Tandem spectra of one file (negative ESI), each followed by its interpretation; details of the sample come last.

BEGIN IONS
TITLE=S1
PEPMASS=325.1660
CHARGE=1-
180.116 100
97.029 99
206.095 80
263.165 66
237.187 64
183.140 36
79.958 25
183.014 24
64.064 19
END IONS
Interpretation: The ion is best explained as C17H25O6-. RT 3.5 min. CE 77.
Peak formulas, by exact mass: 97.029 C5H5O2-; 180.116 C11H16O2-•; 206.095 C12H14O3-•; 237.187 C15H25O2-; 263.165 C16H23O3-

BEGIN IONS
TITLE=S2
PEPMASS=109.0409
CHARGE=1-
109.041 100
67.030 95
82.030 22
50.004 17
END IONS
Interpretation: C5H5N2O-; most likely C5H6N2O as [M-H]-. No structure assigned. RT 3.5 min. CE 77.
Ranked candidates for C5H6N2O [M-H]-: N-[(Z)-2-cyanoethenyl]acetamide, CC(=O)NC=CC#N (0.36); N-(1-cyanoethenyl)acetamide, C=C(C#N)NC(C)=O (0.12); 1-Acetylimidazole, CC(=O)n1ccnc1 (0.04); other (0.48)
Peak formulas, by exact mass: 50.004 C3N-; 67.030 C3H3N2-; 82.030 C4H4NO-; 109.041 C5H5N2O- (precursor)

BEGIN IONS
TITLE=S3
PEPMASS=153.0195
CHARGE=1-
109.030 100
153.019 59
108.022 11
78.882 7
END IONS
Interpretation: C7H5O4-; most likely C7H6O4 as [M-H]-. No structure assigned. RT 3.4 min. CE 77.
Ranked candidates for C7H6O4 [M-H]-: 2,5-dihydroxybenzoic acid, O=C(O)c1cc(O)ccc1O (0.41); 2,4-Dihydroxybenzoic acid, O=C(O)c1ccc(O)cc1O (0.11); other (0.48)
Peak formulas, by exact mass: 108.022 C6H4O2-•; 109.030 C6H5O2-; 153.019 C7H5O4- (precursor)

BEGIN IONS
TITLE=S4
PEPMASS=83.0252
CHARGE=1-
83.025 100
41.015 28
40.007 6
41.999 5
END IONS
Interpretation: C3H3N2O-; most likely C3H4N2O as [M-H]-. No structure assigned. RT 3.6 min. CE 77.
Ranked candidates for C3H4N2O [M-H]-: N-cyanoacetamide, CC(=O)NC#N (0.20); other (0.80)
Peak formulas, by exact mass: 41.999 CNO-; 83.025 C3H3N2O- (precursor)

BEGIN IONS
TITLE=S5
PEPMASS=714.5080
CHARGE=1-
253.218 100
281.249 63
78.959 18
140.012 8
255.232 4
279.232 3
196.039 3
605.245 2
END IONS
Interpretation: PE 16:1_18:1, C39H74NO8P, [M-H]-; phosphatidylethanolamine by its class-specific fragments. Chain lengths come from the fragments; sn-positions and double-bond positions are open. RT 3.4 min. CE 77.
Peak formulas, by exact mass: 78.959 O3P-; 140.012 C2H7NO4P-; 253.218 C16H29O2-; 255.232 C16H31O2-; 281.249 C18H33O2-

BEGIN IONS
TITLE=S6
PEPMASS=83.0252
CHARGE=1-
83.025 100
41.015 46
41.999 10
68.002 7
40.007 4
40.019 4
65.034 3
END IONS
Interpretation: C3H3N2O-; most likely C3H4N2O as [M-H]-. No structure assigned. RT 3.5 min. CE 77.
Ranked candidates for C3H4N2O [M-H]-: N-cyanoacetamide, CC(=O)NC#N (0.25); other (0.75)
Peak formulas, by exact mass: 40.019 C2H2N-; 41.999 CNO-; 68.002 C2N2O-•; 83.025 C3H3N2O- (precursor)

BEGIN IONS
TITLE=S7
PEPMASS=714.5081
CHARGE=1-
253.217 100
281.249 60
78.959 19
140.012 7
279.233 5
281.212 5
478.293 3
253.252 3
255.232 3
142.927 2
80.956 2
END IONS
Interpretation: [M-H]- of PE 16:1_18:1, C39H74NO8P (rule-based lipid annotation). RT 3.6 min. CE 77.
Peak formulas, by exact mass: 78.959 O3P-; 140.012 C2H7NO4P-; 253.217 C16H29O2-; 279.233 C18H31O2-; 281.212 C17H29O3-; 281.249 C18H33O2-

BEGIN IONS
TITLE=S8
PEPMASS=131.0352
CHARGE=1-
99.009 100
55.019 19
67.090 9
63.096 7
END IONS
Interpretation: Ion formula C5H7O4-; adduct and structure open. RT 3.4 min. CE 77.
Peak formulas, by exact mass: 55.019 C3H3O-; 99.009 C4H3O3-

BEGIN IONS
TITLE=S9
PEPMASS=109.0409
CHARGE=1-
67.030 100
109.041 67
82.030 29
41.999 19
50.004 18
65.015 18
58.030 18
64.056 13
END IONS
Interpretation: Ion formula C5H5N2O-; adduct and structure open. RT 3.4 min. CE 77.
Peak formulas, by exact mass: 41.999 CNO-; 50.004 C3N-; 65.015 C3HN2-; 67.030 C3H3N2-; 82.030 C4H4NO-; 109.041 C5H5N2O- (precursor)

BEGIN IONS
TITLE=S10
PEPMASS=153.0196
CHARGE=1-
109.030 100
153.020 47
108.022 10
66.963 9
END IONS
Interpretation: C7H5O4-; most likely C7H6O4 as [M-H]-. No structure assigned. RT 3.5 min. CE 77.
Ranked candidates for C7H6O4 [M-H]-: 2,5-dihydroxybenzoic acid, O=C(O)c1cc(O)ccc1O (0.41); 2,4-Dihydroxybenzoic acid, O=C(O)c1ccc(O)cc1O (0.09); other (0.50)
Peak formulas, by exact mass: 108.022 C6H4O2-•; 109.030 C6H5O2-; 153.020 C7H5O4- (precursor)

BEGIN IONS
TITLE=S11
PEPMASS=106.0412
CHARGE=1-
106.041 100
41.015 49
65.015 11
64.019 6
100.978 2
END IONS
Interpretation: C5H4N3-; most likely C5H5N3 as [M-H]-. No structure assigned. RT 3.6 min. CE 77.
Ranked candidates for C5H5N3 [M-H]-: 5-ethynyl-1H-imidazol-2-amine, C#Cc1cnc(N)[nH]1 (0.11); CC(CC#N)=NC#N (in silico) (0.04); other (0.85)
Peak formulas, by exact mass: 64.019 C4H2N-; 65.015 C3HN2-; 106.041 C5H4N3- (precursor)

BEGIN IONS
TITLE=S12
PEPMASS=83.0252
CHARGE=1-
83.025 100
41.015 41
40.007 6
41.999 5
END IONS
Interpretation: C3H3N2O-; most likely C3H4N2O as [M-H]-. No structure assigned. RT 3.4 min. CE 77.
Ranked candidates for C3H4N2O [M-H]-: N-cyanoacetamide, CC(=O)NC#N (0.20); other (0.80)
Peak formulas, by exact mass: 41.999 CNO-; 83.025 C3H3N2O- (precursor)

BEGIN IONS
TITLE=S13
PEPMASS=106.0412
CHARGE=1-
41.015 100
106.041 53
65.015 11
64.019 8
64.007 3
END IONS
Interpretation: C5H4N3-; most likely C5H5N3 as [M-H]-. No structure assigned. RT 3.5 min. CE 77.
Ranked candidates for C5H5N3 [M-H]-: 5-ethynyl-1H-imidazol-2-amine, C#Cc1cnc(N)[nH]1 (0.11); CC(CC#N)=NC#N (in silico) (0.04); other (0.85)
Peak formulas, by exact mass: 64.019 C4H2N-; 65.015 C3HN2-; 106.041 C5H4N3- (precursor)

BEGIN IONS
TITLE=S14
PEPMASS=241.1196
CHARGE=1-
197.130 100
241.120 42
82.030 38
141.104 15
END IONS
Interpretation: C11H17N2O4-; most likely C11H18N2O4 as [M-H]-. No structure assigned. Class: Carboxylic acids and derivatives. RT 3.4 min. CE 77.
Ranked candidates for C11H18N2O4 [M-H]-: Pyroglutamylleucine, CC(C)CC(NC(=O)C1CCC(=O)N1)C(=O)O (0.41); PyroglutamylIsoleucine, CCC(C)C(NC(=O)C1CCC(=O)N1)C(=O)O (0.28); 2-[(5-oxopyrrolidine-2-carbonyl)amino]hexanoic acid, CCCCC(NC(=O)C1CCC(=O)N1)C(=O)O (0.05); other (0.26)
Peak formulas, by exact mass: 82.030 C4H4NO-; 141.104 C7H13N2O-; 197.130 C10H17N2O2-; 241.120 C11H17N2O4- (precursor)

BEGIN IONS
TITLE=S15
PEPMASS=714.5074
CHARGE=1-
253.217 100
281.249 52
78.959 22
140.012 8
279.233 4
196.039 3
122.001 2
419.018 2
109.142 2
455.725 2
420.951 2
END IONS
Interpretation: Fragments are those of a phosphatidylethanolamine. Mass fits PE 16:1_18:1, C39H74NO8P, as [M-H]-. Chain lengths come from the fragments; sn-positions and double-bond positions are open. RT 3.5 min. CE 77.
Peak formulas, by exact mass: 78.959 O3P-; 140.012 C2H7NO4P-; 253.217 C16H29O2-; 279.233 C18H31O2-; 281.249 C18H33O2-

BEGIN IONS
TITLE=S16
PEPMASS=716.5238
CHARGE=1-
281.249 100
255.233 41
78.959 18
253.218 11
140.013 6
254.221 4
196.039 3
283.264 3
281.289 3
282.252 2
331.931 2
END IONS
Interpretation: Fragments are those of a phosphatidylethanolamine. Mass fits PE 16:0_18:1, C39H76NO8P, as [M-H]-. Double-bond positions are not determined. RT 3.4 min. CE 77.
Peak formulas, by exact mass: 78.959 O3P-; 140.013 C2H7NO4P-; 253.218 C16H29O2-; 255.233 C16H31O2-; 281.249 C18H33O2-

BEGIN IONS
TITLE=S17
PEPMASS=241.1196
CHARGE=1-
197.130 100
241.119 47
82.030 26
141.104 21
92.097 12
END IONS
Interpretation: C11H17N2O4-; most likely C11H18N2O4 as [M-H]-. No structure assigned. Class: Carboxylic acids and derivatives. RT 3.6 min. CE 77.
Ranked candidates for C11H18N2O4 [M-H]-: Pyroglutamylleucine, CC(C)CC(NC(=O)C1CCC(=O)N1)C(=O)O (0.25); PyroglutamylIsoleucine, CCC(C)C(NC(=O)C1CCC(=O)N1)C(=O)O (0.08); other (0.67)
Peak formulas, by exact mass: 82.030 C4H4NO-; 141.104 C7H13N2O-; 197.130 C10H17N2O2-; 241.119 C11H17N2O4- (precursor)

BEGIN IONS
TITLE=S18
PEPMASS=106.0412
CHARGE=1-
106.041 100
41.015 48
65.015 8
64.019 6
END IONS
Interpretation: C5H4N3-; most likely C5H5N3 as [M-H]-. No structure assigned. RT 3.4 min. CE 77.
Ranked candidates for C5H5N3 [M-H]-: 5-ethynyl-1H-imidazol-2-amine, C#Cc1cnc(N)[nH]1 (0.11); CC(CC#N)=NC#N (in silico) (0.04); other (0.85)
Peak formulas, by exact mass: 64.019 C4H2N-; 65.015 C3HN2-; 106.041 C5H4N3- (precursor)

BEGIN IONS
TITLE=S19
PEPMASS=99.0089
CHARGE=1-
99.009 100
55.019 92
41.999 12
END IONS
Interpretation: C4H3O3-; most likely C4H4O3 as [M-H]-. No structure assigned. RT 3.5 min. CE 77.
Ranked candidates for C4H4O3 [M-H]-: Succinic anhydride, O=C1CCC(=O)O1 (0.17); 4-oxobut-3-enoic acid, O=C=CCC(=O)O (0.05); 3-methyloxirene-2-carboxylic acid, CC1=C(C(=O)O)O1 (0.04); 2H-oxete-3-carboxylic acid, O=C(O)C1=COC1 (0.04); other (0.70)
Peak formulas, by exact mass: 55.019 C3H3O-; 99.009 C4H3O3- (precursor)

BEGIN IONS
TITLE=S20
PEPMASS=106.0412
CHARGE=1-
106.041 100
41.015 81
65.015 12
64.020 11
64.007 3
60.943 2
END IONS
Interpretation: C5H4N3-; most likely C5H5N3 as [M-H]-. No structure assigned. RT 3.5 min. CE 77.
Ranked candidates for C5H5N3 [M-H]-: 5-ethynyl-1H-imidazol-2-amine, C#Cc1cnc(N)[nH]1 (0.11); CC(CC#N)=NC#N (in silico) (0.04); other (0.85)
Peak formulas, by exact mass: 64.020 C4H2N-; 65.015 C3HN2-; 106.041 C5H4N3- (precursor)

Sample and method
Species: Escherichia coli
MS platform: Thermo Orbitrap Exploris 240
Preparation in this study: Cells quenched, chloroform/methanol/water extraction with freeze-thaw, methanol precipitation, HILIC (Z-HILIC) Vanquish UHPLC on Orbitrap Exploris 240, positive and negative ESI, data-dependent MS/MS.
Run details: material: bacterial cell pellet; time: 0 h; strain: clinical isolate; dose: 4x MIC
Project: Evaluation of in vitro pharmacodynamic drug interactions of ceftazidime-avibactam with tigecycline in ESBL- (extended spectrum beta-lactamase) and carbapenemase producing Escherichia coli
